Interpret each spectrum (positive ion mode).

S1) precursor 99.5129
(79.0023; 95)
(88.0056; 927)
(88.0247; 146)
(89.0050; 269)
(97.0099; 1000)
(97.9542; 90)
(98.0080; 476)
Unknown. Retention time: 7.6 min.

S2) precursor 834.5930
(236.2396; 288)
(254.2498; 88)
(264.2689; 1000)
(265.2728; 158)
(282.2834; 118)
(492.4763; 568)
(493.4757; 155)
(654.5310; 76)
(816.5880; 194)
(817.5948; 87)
[M+H]+ of Hex2Cer 32:1;O2, C44H83NO13. Confidence 0.94. Retention time: 7.8 min.
Peak assignments: 816.5880 C44H82NO12+ (H2O lost) | 654.5310 C38H72NO7+ | 264.2689 C18H34N+ | 254.2498 C16H32NO+ | 236.2396 C16H30N+

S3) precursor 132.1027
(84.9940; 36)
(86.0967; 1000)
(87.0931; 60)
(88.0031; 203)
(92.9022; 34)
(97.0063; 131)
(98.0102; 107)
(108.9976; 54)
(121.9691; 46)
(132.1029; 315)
Ion C6H14NO2+, likely [M+H]+ of C6H13NO2; structure open. Confidence 0.97. Retention time: 8.0 min.
Peak assignments: 132.1029 C6H14NO2+ precursor | 86.0967 C5H12N+ (CH2O2 lost)
Chance of each structure for C6H13NO2 [M+H]+: Leucine, CC(C)CC(N)C(=O)O: 13% | Isoleucine, CCC(C)C(N)C(=O)O: 6% | Norleucine, CCCCC(N)C(=O)O: 4% | other: 77%

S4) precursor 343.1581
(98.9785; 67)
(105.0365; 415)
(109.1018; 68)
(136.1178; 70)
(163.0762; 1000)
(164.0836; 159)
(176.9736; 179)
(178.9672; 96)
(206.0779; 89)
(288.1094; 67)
No confident match or formula. Retention time: 7.5 min.

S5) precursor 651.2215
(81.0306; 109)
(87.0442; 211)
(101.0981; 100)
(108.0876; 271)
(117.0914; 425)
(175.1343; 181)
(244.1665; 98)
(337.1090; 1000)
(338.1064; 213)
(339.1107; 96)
The ion is C36H36NaO10+. Confidence 0.96. Retention time: 7.7 min.
Peak assignments: 337.1090 C20H17O5+ | 175.1343 C9H19O3+ | 117.0914 C6H13O2+ | 87.0442 C4H7O2+ | 81.0306 C3H6NaO+

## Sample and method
Organism or sample type: Homo sapiens
MS platform: maXis
Preparation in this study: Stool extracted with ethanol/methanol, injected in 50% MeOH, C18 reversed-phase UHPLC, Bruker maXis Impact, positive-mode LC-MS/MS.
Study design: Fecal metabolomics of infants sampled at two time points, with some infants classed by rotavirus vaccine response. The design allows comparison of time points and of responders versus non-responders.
Material: stool
Extract: ethanol extraction
Clinical group: rotavirus vaccine non-responder
Recent antibiotic use: Never
Study: CMI - UVA Fecal Metabolomics 10.11.2018
Repository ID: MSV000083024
